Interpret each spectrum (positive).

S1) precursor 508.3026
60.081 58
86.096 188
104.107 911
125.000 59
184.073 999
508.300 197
Composition C24H47NO8P+; not identified further. Class: Glycerophospholipids. Confidence 0.94. Retention 3.3 min.
Peak assignments: 60.081 C3H10N+; 86.096 C5H12N+; 104.107 C5H14NO+; 125.000 C2H6O4P+; 184.073 C5H15NO4P+; 508.300 C24H47NO8P+ precursor

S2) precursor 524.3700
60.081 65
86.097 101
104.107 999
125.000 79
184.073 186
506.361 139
Composition C26H55NO7P+; not identified further. Class: Glycerophospholipids. Confidence 1.00. Retention 3.6 min.
Peak assignments: 60.081 C3H10N+; 86.097 C5H12N+; 104.107 C5H14NO+; 125.000 C2H6O4P+; 184.073 C5H15NO4P+; 506.361 C26H53NO6P+ (loss of H2O)

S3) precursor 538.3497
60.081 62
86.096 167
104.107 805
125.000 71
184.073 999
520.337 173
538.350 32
[M+H]+ of LPC 18:1;O, C26H52NO8P. Confidence 0.91. Retention 3.8 min.
Peak assignments: 60.081 C3H10N+; 86.096 C5H12N+; 104.107 C5H14NO+; 125.000 C2H6O4P+; 184.073 C5H15NO4P+; 520.337 C26H51NO7P+ (loss of H2O); 538.350 C26H53NO8P+ precursor

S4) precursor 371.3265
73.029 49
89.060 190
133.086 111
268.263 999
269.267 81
Composition C21H43N2O3+; not identified further. Confidence 0.99. Retention 3.8 min.
Peak assignments: 73.029 C3H5O2+; 268.263 C17H34NO+

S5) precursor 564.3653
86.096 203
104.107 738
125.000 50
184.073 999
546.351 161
[M+H]+ of PC 20:1, C28H54NO8P. Confidence 0.96. Retention 3.9 min.
Peak assignments: 86.096 C5H12N+; 104.107 C5H14NO+; 125.000 C2H6O4P+; 184.073 C5H15NO4P+

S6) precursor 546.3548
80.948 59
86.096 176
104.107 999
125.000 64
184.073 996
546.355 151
Lipid: LPC 20:3 (C28H52NO7P, [M+H]+). Retention 4.2 min.
Peak assignments: 86.096 C5H12N+; 104.107 C5H14NO+; 125.000 C2H6O4P+; 184.073 C5H15NO4P+; 546.355 C28H53NO7P+ precursor

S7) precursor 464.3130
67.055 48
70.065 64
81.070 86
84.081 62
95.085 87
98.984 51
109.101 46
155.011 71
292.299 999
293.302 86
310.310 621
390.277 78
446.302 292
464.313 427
Ion C23H47NO6P+, likely [M+H]+ of C23H46NO6P; structure open. Class: Glycerophospholipids. Confidence 0.98. Retention 4.5 min.
Candidates for C23H46NO6P [M+H]+, with the chance of each: 0.13 CCCCCC=CCC=CCCCCCCCCNCCOP(=O)(O)OCC(O)CO (in silico); 0.87 none of these
Peak assignments: 67.055 C5H7+; 70.065 C4H8N+; 81.070 C6H9+; 84.081 C5H10N+; 95.085 C7H11+; 98.984 H4O4P+; 109.101 C8H13+; 155.011 C3H8O5P+; 292.299 C20H38N+; 310.310 C20H40NO+; 390.277 C20H41NO4P+ (loss of C3H6O2); 446.302 C23H45NO5P+ (loss of H2O); 464.313 C23H47NO6P+ precursor

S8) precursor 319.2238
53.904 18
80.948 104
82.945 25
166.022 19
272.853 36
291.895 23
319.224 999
Unassigned. Retention 4.7 min.

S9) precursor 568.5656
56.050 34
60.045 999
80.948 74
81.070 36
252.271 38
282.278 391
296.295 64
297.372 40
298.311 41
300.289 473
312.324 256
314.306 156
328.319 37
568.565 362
Best ion formula, uncertain: C36H74NO3+. Confidence 0.67. Retention 4.9 min.
Peak assignments: 60.045 C2H6NO+; 282.278 C18H36NO+; 296.295 C19H38NO+; 298.311 C19H40NO+; 300.289 C18H38NO2+; 312.324 C20H42NO+; 314.306 C19H40NO2+; 568.565 C36H74NO3+ precursor

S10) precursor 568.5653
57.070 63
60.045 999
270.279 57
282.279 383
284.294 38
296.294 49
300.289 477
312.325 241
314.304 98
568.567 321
Composition C36H74NO3+; not identified further. Confidence 0.95. Retention 5.4 min.
Candidates for C36H75NO4 [M+H-H2O]+, with the chance of each: 0.17 CCCCCCCCCCCCCCCCCC(O)NC(CO)C(O)C(O)CCCCCCCCCCCCCC (in silico); 0.83 none of these
Peak assignments: 57.070 C4H9+; 60.045 C2H6NO+; 270.279 C17H36NO+; 282.279 C18H36NO+; 296.294 C19H38NO+; 300.289 C18H38NO2+; 312.325 C20H42NO+; 314.304 C19H40NO2+; 568.567 C36H74NO3+ precursor

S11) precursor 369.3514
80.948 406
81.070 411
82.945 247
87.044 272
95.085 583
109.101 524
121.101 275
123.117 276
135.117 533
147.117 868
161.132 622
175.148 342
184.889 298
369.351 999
Composition C27H45+; not identified further. Class: Steroids and steroid derivatives. Confidence 1.00. Retention 5.6 min.
Peak assignments: 81.070 C6H9+; 95.085 C7H11+; 109.101 C8H13+; 121.101 C9H13+; 123.117 C9H15+; 135.117 C10H15+; 147.117 C11H15+; 161.132 C12H17+; 175.148 C13H19+; 369.351 C27H45+ precursor

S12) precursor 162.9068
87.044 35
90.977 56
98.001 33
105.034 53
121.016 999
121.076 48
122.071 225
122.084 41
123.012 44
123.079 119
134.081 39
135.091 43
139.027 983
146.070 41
No confident match or formula. Retention 5.7 min.

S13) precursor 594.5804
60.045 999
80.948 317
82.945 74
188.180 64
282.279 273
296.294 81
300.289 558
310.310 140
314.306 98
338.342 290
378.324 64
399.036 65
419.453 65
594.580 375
Ion C38H76NO3+, likely [M+H-H2O]+ of C38H77NO4; structure open. Class: Sphingolipids. Confidence 0.93. Retention 5.7 min.
Peak assignments: 60.045 C2H6NO+; 282.279 C18H36NO+; 296.294 C19H38NO+; 300.289 C18H38NO2+; 310.310 C20H40NO+; 314.306 C19H40NO2+; 338.342 C22H44NO+; 594.580 C38H76NO3+ precursor

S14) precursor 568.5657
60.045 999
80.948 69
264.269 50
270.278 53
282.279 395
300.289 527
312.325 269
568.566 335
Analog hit: Cer 36:0;O3 | [M+H]+ | delta -15.9949 | -O. So [M+H]+ of C36H73NO3. The formula is firmer than the structure. Retention 5.8 min.
Peak assignments: 60.045 C2H6NO+; 264.269 C18H34N+; 270.278 C17H36NO+; 282.279 C18H36NO+; 300.289 C18H38NO2+; 568.566 C36H74NO3+ precursor

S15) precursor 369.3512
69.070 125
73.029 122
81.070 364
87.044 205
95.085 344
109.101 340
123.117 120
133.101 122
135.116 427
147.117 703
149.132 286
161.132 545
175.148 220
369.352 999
Composition C27H45+; not identified further. Class: Steroids and steroid derivatives. Confidence 1.00. Retention 6.0 min.
Peak assignments: 69.070 C5H9+; 81.070 C6H9+; 95.085 C7H11+; 109.101 C8H13+; 123.117 C9H15+; 133.101 C10H13+; 135.116 C10H15+; 147.117 C11H15+; 149.132 C11H17+; 161.132 C12H17+; 175.148 C13H19+; 369.352 C27H45+ precursor

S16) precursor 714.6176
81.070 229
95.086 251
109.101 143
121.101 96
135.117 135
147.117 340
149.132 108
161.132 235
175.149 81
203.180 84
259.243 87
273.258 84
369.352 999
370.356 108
Level 3: CE 22:6 | C49H76O2 | [M+NH4]+. Retention 7.6 min.
Peak assignments: 81.070 C6H9+; 95.086 C7H11+; 109.101 C8H13+; 121.101 C9H13+; 135.117 C10H15+; 147.117 C11H15+; 149.132 C11H17+; 161.132 C12H17+; 175.149 C13H19+; 203.180 C15H23+; 259.243 C19H31+; 273.258 C20H33+; 369.352 C27H45+

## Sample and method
Source given for the study: environmental samples
MS platform: Q Exactive
Preparation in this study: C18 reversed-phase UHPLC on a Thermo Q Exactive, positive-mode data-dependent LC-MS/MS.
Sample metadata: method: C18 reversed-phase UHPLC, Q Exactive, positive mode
Study: EMP 500 Metabolomics
MassIVE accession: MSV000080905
